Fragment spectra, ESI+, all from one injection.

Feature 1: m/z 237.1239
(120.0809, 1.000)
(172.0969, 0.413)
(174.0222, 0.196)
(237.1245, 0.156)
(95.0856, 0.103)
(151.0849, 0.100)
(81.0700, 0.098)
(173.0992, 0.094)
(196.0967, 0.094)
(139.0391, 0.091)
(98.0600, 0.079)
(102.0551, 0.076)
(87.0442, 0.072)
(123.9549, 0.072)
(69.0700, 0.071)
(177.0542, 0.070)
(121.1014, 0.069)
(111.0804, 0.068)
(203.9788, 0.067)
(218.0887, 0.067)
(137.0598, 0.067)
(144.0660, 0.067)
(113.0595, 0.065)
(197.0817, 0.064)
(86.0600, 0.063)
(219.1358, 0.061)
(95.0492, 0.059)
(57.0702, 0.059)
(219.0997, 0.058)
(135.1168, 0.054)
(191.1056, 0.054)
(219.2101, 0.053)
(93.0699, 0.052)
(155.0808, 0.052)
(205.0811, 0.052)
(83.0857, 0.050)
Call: Likely formula C12H16N2O3 ([M+H]+, ion C12H17N2O3+). Elutes at 0.6 min.
Annotated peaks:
237.1245 precursor
196.0967 C10H14NO3+ loss of C2H3N
177.0542 C10H9O3+ loss of C2H8N2
172.0969 C8H14NO3+ loss of C4H3N
155.0808 C7H11N2O2+ loss of C5H6O
144.0660 C6H10NO3+ loss of C6H7N
139.0391 C7H7O3+ loss of C5H10N2
137.0598 C8H9O2+ loss of C4H8N2O
135.1168 C10H15+ loss of C2H2N2O3
121.1014 C9H13+ loss of C3H4N2O3
120.0809 C8H10N+ loss of C4H7NO3
113.0595 C6H9O2+ loss of C6H8N2O
111.0804 C7H11O+ loss of C5H6N2O2
102.0551 C4H8NO2+ loss of C8H9NO
98.0600 C5H8NO+ loss of C7H9NO2
95.0856 C7H11+ loss of C5H6N2O3
95.0492 C6H7O+ loss of C6H10N2O2
93.0699 C7H9+ loss of C5H8N2O3
87.0442 C4H7O2+ loss of C8H10N2O
86.0600 C4H8NO+ loss of C8H9NO2
83.0857 C6H11+ loss of C6H6N2O3
81.0700 C6H9+ loss of C6H8N2O3
69.0700 C5H9+ loss of C7H8N2O3
57.0702 C4H9+ loss of C8H8N2O3

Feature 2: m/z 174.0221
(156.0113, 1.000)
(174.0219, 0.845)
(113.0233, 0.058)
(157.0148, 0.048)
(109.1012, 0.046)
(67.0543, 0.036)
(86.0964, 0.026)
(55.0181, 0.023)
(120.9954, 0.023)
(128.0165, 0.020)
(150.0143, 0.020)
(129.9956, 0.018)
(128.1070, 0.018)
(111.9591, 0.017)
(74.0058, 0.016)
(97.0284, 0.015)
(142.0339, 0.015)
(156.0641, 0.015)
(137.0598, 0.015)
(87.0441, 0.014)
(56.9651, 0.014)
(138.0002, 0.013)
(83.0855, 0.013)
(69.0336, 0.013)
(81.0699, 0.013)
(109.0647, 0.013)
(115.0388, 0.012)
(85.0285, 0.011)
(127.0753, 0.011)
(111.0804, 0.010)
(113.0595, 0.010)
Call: Ion formula probably C6H8NO3S+. Elutes at 0.6 min.
Annotated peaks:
174.0219 precursor
156.0113 C6H6NO2S+ loss of H2O
113.0233 C5H5O3+ loss of CH3NS

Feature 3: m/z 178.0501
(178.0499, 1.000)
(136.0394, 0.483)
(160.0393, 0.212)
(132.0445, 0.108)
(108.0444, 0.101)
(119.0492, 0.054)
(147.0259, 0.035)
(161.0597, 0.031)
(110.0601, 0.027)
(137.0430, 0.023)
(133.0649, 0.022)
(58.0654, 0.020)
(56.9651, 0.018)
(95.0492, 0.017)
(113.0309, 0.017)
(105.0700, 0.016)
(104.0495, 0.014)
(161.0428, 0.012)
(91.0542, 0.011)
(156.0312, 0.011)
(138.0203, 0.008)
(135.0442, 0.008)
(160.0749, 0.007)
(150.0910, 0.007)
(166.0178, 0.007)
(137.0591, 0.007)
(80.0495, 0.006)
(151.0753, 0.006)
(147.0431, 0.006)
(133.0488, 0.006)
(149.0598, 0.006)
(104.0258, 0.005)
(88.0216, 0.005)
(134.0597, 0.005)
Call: Level 3: related to the [M+H]+ ion of N-Acetyl Mesalazine, CC(=O)Nc1ccc(O)c(C(=O)O)c1, with -H2O (-18.0106 Da). That gives C9H8NO3+. The scaffold is a hypothesis. Elutes at 1.2 min.
Annotated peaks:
178.0499 precursor
160.0393 C9H6NO2+ loss of H2O
136.0394 C7H6NO2+ loss of C2H2O
134.0597 C8H8NO+ loss of CO2
132.0445 C8H6NO+ loss of CH2O2
108.0444 C6H6NO+ loss of C3H2O2

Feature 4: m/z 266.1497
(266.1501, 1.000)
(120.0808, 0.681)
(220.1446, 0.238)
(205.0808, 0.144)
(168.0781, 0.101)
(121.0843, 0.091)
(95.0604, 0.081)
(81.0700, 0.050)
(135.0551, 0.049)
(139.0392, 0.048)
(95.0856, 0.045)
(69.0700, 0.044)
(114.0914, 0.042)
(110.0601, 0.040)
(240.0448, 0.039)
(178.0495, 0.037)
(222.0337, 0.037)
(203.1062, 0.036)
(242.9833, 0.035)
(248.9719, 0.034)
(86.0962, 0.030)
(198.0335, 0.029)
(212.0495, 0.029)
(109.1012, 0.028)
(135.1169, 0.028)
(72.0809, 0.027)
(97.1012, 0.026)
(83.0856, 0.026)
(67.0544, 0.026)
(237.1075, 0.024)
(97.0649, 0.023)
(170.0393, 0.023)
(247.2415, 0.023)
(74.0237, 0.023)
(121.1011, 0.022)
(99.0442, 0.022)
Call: Formula only (level 4): C13H19N3O3, [M+H]+. Elutes at 1.3 min.
Annotated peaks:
266.1501 precursor
220.1446 C12H18N3O+ loss of CH2O2
178.0495 C9H8NO3+ loss of C4H12N2
168.0781 C9H12O3+•
139.0392 C7H7O3+ loss of C6H13N3
135.1169 C10H15+ loss of C3H5N3O3
135.0551 C7H7N2O+ loss of C6H13NO2
120.0808 C8H10N+ loss of C5H10N2O3
114.0914 C6H12NO+ loss of C7H8N2O2
110.0601 C6H8NO+ loss of C7H12N2O2
109.1012 C8H13+ loss of C5H7N3O3
95.0856 C7H11+ loss of C6H9N3O3
95.0604 C5H7N2+ loss of C8H13NO3
86.0962 C5H12N+ loss of C8H8N2O3
81.0700 C6H9+ loss of C7H11N3O3
69.0700 C5H9+ loss of C8H11N3O3

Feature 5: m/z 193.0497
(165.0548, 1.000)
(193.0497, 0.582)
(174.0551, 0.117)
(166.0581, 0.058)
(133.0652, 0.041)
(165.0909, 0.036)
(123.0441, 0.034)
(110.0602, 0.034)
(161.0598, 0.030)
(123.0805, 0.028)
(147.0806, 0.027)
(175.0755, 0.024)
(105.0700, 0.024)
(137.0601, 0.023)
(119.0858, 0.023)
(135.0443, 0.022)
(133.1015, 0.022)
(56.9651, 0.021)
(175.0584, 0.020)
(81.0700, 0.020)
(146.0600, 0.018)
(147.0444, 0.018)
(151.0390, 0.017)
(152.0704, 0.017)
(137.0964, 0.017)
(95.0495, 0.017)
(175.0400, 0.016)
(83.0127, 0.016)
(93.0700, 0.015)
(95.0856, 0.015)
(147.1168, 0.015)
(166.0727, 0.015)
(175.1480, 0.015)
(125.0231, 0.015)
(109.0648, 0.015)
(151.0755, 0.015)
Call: Ion formula C10H9O4+; adduct and structure open. Elutes at 1.7 min.
Annotated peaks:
193.0497 precursor
165.0548 C9H9O3+ loss of CO

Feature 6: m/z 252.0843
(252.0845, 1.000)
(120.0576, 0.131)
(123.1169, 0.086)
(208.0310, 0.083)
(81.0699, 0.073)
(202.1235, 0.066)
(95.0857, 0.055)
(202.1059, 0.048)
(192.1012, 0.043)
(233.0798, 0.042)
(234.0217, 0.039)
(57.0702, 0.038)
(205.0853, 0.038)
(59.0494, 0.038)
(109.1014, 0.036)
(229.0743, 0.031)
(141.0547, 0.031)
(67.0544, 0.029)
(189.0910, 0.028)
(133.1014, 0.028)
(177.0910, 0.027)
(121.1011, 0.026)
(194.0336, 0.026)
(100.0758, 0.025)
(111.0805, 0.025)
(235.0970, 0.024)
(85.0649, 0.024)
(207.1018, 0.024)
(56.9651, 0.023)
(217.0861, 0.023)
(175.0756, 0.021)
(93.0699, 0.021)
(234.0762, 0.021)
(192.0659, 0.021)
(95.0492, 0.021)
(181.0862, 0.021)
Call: Ion formula C10H15NNaO5+; adduct and structure open. Another ion of the same compound would help confirm this. Elutes at 2.0 min.
Annotated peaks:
252.0845 precursor
192.0659 C10H10NO3+ loss of H5NaO2
181.0862 C10H13O3+ loss of H2NNaO2
141.0547 C7H9O3+ loss of C3H6NNaO2
121.1011 C9H13+ loss of CH2NNaO5
120.0576 C8H8O+•
111.0805 C7H11O+ loss of C3H4NNaO4
109.1014 C8H13+ loss of C2H2NNaO5
100.0758 C5H10NO+ loss of C5H5NaO4
95.0857 C7H11+ loss of C3H4NNaO5
95.0492 C6H7O+ loss of C4H8NNaO4
93.0699 C7H9+ loss of C3H6NNaO5
85.0649 C5H9O+ loss of C5H6NNaO4
81.0699 C6H9+ loss of C4H6NNaO5
67.0544 C5H7+ loss of C5H8NNaO5
59.0494 C3H7O+ loss of C7H8NNaO4
57.0702 C4H9+ loss of C6H6NNaO5

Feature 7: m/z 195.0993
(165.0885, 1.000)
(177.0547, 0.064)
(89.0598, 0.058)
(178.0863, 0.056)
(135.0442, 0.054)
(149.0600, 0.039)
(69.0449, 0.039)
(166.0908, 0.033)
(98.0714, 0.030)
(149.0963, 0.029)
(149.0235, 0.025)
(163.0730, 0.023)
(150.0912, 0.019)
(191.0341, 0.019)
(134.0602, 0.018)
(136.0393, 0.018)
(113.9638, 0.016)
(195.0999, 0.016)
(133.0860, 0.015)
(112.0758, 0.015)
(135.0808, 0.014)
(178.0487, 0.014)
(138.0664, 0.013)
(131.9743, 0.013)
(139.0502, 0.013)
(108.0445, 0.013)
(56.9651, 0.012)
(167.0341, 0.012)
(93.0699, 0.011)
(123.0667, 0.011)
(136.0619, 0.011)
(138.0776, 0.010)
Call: Ion formula C9H16NaO3+; adduct and structure open. Possibly formed in the source. Elutes at 2.3 min.
Annotated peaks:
195.0999 precursor
165.0885 C8H14NaO2+ loss of CH2O
89.0598 C4H9O2+ loss of C5H7NaO

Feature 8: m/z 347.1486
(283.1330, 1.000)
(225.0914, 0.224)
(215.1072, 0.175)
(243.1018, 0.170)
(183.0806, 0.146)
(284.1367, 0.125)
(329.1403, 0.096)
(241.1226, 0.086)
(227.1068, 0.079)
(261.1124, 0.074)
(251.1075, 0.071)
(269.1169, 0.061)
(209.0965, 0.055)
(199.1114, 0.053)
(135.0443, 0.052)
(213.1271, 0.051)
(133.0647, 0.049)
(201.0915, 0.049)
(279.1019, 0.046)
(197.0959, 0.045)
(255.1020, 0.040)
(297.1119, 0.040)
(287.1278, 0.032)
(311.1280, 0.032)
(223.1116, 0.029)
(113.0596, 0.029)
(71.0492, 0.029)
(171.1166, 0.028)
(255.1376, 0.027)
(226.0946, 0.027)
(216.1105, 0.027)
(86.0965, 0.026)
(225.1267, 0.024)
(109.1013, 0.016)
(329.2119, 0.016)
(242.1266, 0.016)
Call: Ion formula probably C19H23O6+. Elutes at 2.5 min.
Annotated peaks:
283.1330 C18H19O3+ loss of CH2O2 + H2O
279.1019 C18H15O3+ loss of CH8O3
269.1169 C17H17O3+ loss of C2H6O3
261.1124 C15H17O4+ loss of C4H6O2
255.1020 C16H15O3+ loss of C3H8O3
251.1075 C17H15O2+ loss of C2H8O4
243.1018 C15H15O3+ loss of C4H8O3
241.1226 C16H17O2+ loss of C3H6O4
227.1068 C15H15O2+ loss of C4H8O4
225.0914 C15H13O2+ loss of C4H10O4
215.1072 C14H15O2+ loss of C5H8O4
213.1271 C15H17O+ loss of C4H6O5
209.0965 C15H13O+ loss of C4H10O5
201.0915 C13H13O2+ loss of C6H10O4
199.1114 C14H15O+ loss of C5H8O5
197.0959 C14H13O+ loss of C5H10O5
183.0806 C13H11O+ loss of C6H12O5
135.0443 C8H7O2+
133.0647 C9H9O+

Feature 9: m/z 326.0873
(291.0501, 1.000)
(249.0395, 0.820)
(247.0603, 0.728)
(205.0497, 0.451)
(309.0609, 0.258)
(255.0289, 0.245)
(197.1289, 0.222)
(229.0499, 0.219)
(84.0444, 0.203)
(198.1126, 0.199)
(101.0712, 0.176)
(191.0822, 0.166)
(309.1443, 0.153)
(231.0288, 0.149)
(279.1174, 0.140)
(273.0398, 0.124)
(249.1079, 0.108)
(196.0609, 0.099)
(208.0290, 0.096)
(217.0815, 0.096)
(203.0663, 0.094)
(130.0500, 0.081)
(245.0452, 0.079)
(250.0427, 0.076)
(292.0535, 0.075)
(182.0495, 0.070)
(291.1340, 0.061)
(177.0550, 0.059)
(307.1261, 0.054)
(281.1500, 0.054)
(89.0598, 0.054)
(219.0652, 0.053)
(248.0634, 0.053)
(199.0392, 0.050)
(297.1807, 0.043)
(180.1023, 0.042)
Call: Ion formula C14H16NO8+; adduct and structure open. Elutes at 2.6 min.
Annotated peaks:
309.0609 C14H13O8+ loss of NH3
291.0501 C14H11O7+ loss of H2O + NH3
273.0398 C14H9O6+ loss of 2 H2O + NH3
249.0395 C12H9O6+ loss of C2H7NO2
247.0603 C13H11O5+ loss of CH5NO3
245.0452 C13H9O5+ loss of CH7NO3
231.0288 C12H7O5+ loss of C2H9NO3
229.0499 C13H9O4+ loss of CH7NO4
219.0652 C12H11O4+ loss of C2H5NO4
205.0497 C11H9O4+ loss of C3H7NO4
199.0392 C12H7O3+ loss of C2H9NO5
196.0609 C9H10NO4+ loss of C5H6O4
180.1023 C10H14NO2+ loss of C4H2O6
177.0550 C10H9O3+ loss of C4H7NO5
89.0598 C4H9O2+

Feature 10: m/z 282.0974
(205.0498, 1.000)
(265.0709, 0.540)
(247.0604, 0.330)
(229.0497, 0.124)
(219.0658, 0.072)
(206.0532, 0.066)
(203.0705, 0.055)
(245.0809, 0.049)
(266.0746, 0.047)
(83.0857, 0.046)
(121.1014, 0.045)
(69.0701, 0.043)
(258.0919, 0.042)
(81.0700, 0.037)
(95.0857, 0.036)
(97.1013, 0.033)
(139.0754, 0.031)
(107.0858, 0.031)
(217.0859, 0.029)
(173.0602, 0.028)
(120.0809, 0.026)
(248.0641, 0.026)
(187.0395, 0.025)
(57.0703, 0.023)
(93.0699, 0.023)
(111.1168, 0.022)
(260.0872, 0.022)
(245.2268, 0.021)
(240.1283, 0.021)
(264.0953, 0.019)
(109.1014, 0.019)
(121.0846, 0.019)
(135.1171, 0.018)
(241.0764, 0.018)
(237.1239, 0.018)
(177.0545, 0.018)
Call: Likely formula C13H12O6 ([M+NH4]+, ion C13H16NO6+). Elutes at 2.6 min.
Annotated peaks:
265.0709 C13H13O6+ loss of NH3
247.0604 C13H11O5+ loss of H2O + NH3
229.0497 C13H9O4+ loss of 2 H2O + NH3
219.0658 C12H11O4+ loss of CH5NO2
205.0498 C11H9O4+ loss of C2H7NO2
203.0705 C12H11O3+ loss of CH5NO3
121.1014 C9H13+ loss of C4H3NO6
83.0857 C6H11+ loss of C7H5NO6
69.0701 C5H9+

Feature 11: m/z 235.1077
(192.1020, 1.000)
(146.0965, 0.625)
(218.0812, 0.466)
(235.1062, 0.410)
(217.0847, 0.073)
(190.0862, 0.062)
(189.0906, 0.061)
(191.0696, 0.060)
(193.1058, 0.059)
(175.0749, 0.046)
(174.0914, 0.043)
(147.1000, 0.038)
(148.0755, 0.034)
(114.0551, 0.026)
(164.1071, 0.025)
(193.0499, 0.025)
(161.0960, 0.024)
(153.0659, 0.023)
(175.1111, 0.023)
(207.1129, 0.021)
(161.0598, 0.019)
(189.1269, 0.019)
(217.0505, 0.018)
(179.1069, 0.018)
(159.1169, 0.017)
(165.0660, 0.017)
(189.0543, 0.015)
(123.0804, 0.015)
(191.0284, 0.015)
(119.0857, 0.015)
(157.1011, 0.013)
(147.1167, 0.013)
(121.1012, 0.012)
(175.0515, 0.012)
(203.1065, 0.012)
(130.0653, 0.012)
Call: Likely formula C12H14N2O3 ([M+H]+, ion C12H15N2O3+). Elutes at 2.7 min.
Annotated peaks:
235.1062 precursor
218.0812 C12H12NO3+ loss of NH3
192.1020 C11H14NO2+ loss of HNCO
191.0696 C11H11O3+ loss of CH4N2
190.0862 C11H12NO2+ loss of CH3NO
175.0749 C11H11O2+ loss of CH4N2O
174.0914 C11H12NO+ loss of CH3NO2
146.0965 C10H12N+ loss of C2H3NO3

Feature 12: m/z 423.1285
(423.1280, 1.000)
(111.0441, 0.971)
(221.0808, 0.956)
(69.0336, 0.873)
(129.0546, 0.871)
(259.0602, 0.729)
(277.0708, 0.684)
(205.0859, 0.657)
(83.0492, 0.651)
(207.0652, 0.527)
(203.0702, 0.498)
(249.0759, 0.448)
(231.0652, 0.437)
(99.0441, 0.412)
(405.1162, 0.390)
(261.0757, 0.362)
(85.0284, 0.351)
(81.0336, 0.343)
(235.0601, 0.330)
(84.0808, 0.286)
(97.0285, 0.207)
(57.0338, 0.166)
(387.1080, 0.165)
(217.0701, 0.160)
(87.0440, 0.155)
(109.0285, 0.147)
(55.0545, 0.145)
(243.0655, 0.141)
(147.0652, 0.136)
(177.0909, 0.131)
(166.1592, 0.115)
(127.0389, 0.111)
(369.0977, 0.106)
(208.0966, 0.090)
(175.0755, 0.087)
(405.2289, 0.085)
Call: Precursor ion composition C20H23O10+; no structure assigned. Elutes at 2.7 min.
Annotated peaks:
423.1280 precursor
387.1080 C20H19O8+ loss of 2 H2O
369.0977 C20H17O7+ loss of 3 H2O
277.0708 C14H13O6+ loss of C6H10O4
261.0757 C14H13O5+ loss of C6H10O5
259.0602 C14H11O5+ loss of C6H12O5
249.0759 C13H13O5+ loss of C7H10O5
243.0655 C14H11O4+ loss of C6H12O6
235.0601 C12H11O5+ loss of C8H12O5
231.0652 C13H11O4+ loss of C7H12O6
221.0808 C12H13O4+
217.0701 C9H13O6+
207.0652 C11H11O4+
205.0859 C12H13O3+
203.0702 C12H11O3+
177.0909 C11H13O2+
175.0755 C11H11O2+
147.0652 C6H11O4+
129.0546 C6H9O3+
127.0389 C6H7O3+
111.0441 C6H7O2+
109.0285 C6H5O2+
99.0441 C5H7O2+
97.0285 C5H5O2+
87.0440 C4H7O2+
85.0284 C4H5O2+
83.0492 C5H7O+
81.0336 C5H5O+
69.0336 C4H5O+
57.0338 C3H5O+
55.0545 C4H7+

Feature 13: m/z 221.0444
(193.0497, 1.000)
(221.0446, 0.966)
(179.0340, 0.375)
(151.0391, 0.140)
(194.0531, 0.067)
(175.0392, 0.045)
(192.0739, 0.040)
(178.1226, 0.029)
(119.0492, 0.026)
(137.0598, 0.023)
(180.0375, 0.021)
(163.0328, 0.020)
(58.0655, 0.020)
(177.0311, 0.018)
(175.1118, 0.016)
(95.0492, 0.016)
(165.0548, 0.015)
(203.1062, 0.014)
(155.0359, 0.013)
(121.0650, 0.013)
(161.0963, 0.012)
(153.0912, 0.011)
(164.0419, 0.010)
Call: Ion formula C11H9O5+; adduct and structure open. Elutes at 3.0 min.
Annotated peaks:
221.0446 precursor
193.0497 C10H9O4+ loss of CO
179.0340 C9H7O4+ loss of C2H2O
175.0392 C10H7O3+ loss of CH2O2
151.0391 C8H7O3+ loss of C3H2O2

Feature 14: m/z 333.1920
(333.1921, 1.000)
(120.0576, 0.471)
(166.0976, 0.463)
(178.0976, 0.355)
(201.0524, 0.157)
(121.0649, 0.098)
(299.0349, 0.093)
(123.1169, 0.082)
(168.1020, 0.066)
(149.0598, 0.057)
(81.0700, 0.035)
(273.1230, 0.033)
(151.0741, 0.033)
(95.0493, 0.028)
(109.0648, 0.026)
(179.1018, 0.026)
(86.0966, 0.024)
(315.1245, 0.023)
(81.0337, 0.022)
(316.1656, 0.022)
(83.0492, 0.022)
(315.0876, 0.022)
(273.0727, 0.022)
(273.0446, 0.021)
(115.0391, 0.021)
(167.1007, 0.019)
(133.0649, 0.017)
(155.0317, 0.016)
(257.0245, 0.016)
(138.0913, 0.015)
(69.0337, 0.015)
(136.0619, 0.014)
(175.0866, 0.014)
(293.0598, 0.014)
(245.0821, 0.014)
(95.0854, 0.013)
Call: Level 4: C17H24N4O3 | [M+H]+. Elutes at 3.0 min.
Annotated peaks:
333.1921 precursor
316.1656 C17H22N3O3+ loss of NH3
273.1230 C15H17N2O3+ loss of C2H8N2
201.0524 C10H7N3O2+•
178.0976 C9H12N3O+ loss of C8H13NO2
166.0976 C8H12N3O+ loss of C9H13NO2
149.0598 C9H9O2+ loss of C8H16N4O
123.1169 C9H15+
121.0649 C8H9O+
120.0576 C8H8O+•
115.0391 C5H7O3+
109.0648 C7H9O+
95.0493 C6H7O+
86.0966 C5H12N+
83.0492 C5H7O+
81.0700 C6H9+
81.0337 C5H5O+

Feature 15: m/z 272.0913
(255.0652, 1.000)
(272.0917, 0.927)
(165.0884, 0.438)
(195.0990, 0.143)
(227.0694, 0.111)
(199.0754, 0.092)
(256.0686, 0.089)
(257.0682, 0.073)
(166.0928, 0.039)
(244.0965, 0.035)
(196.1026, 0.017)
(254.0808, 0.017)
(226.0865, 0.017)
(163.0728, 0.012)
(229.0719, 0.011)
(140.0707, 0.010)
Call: Ion formula C15H14NO4+; adduct and structure open. Elutes at 3.2 min.
Annotated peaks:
272.0917 precursor
255.0652 C15H11O4+ loss of NH3
227.0694 C14H11O3+ loss of CH3NO
199.0754 C13H11O2+ loss of C2H3NO2

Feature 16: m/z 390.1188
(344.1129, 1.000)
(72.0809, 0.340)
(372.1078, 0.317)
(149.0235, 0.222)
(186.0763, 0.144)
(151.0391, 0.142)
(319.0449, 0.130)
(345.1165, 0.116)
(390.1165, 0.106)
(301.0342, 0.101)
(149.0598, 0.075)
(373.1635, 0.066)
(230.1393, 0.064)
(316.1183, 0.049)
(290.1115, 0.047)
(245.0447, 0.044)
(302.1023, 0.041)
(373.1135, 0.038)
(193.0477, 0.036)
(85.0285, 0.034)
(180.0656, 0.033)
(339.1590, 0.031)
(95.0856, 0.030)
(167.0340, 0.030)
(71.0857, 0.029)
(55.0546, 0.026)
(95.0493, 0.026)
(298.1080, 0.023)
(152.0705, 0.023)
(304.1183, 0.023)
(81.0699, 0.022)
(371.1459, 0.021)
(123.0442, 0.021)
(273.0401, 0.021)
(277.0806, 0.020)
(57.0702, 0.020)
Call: Likely formula C19H19NO8 ([M+H]+, ion C19H20NO8+). Elutes at 3.7 min.
Annotated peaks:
390.1165 precursor
372.1078 C19H18NO7+ loss of H2O
344.1129 C18H18NO6+ loss of CH2O2
319.0449 C15H11O8+ loss of C4H9N
316.1183 C17H18NO5+ loss of C2H2O3
302.1023 C16H16NO5+ loss of C3H4O3
301.0342 C15H9O7+ loss of C4H11NO
245.0447 C13H9O5+ loss of C6H11NO3
186.0763 C8H12NO4+
151.0391 C8H7O3+
149.0598 C9H9O2+
149.0235 C8H5O3+
72.0809 C4H10N+

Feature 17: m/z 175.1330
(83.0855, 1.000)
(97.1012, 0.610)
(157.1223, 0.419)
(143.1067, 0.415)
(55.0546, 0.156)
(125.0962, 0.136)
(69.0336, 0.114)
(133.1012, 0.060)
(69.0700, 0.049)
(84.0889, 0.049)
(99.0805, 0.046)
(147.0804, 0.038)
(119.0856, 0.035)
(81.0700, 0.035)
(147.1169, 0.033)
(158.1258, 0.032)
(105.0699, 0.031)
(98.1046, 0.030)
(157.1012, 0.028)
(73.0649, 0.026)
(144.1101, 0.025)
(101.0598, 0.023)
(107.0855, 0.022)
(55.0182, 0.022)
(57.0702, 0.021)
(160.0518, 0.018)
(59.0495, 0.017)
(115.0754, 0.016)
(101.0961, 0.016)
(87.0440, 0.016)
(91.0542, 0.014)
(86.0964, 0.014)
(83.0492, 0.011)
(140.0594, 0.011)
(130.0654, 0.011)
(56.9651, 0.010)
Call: Likely formula C9H18O3 ([M+H]+, ion C9H19O3+). Elutes at 3.8 min.
Chance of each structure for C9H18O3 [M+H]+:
Methyl 8-hydroxyoctanoate, COC(=O)CCCCCCCO: 0.43
CCCCCC(O)CC(=O)OC: 0.03
something else: 0.54
Annotated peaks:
157.1223 C9H17O2+ loss of H2O
143.1067 C8H15O2+ loss of CH4O
125.0962 C8H13O+ loss of CH6O2
99.0805 C6H11O+ loss of C3H8O2
97.1012 C7H13+ loss of C2H6O3
83.0855 C6H11+ loss of C3H8O3
69.0700 C5H9+ loss of C4H10O3
69.0336 C4H5O+ loss of C5H14O2
55.0546 C4H7+ loss of C5H12O3

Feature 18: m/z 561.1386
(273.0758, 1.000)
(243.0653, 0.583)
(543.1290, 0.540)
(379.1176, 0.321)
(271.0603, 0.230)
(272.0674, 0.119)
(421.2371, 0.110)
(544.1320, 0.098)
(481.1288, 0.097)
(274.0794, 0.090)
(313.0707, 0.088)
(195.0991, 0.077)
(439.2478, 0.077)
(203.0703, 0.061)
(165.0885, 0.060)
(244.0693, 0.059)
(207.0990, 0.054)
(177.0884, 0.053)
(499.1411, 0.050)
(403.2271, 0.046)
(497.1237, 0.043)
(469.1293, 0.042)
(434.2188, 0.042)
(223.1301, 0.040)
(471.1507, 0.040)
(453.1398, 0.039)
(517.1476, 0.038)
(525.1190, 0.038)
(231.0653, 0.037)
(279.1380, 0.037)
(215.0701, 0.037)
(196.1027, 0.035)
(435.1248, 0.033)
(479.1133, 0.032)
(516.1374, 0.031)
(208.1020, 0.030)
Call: Likely formula C30H24O11 ([M+H]+, ion C30H25O11+). Elutes at 3.9 min.
Annotated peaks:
543.1290 C30H23O10+ loss of H2O
497.1237 C29H21O8+ loss of CH2O2 + H2O
481.1288 C29H21O7+ loss of CH4O4
469.1293 C28H21O7+ loss of C2H4O4
379.1176 C22H19O6+ loss of C8H6O5
313.0707 C17H13O6+
273.0758 C15H13O5+
272.0674 C15H12O5+•
271.0603 C15H11O5+
243.0653 C14H11O4+
203.0703 C12H11O3+

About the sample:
Source: Alternaria
Instrument: Q Exactive
This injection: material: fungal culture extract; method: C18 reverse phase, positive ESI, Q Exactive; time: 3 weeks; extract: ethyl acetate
Project: Chemical and Genetic Fungal Diversity
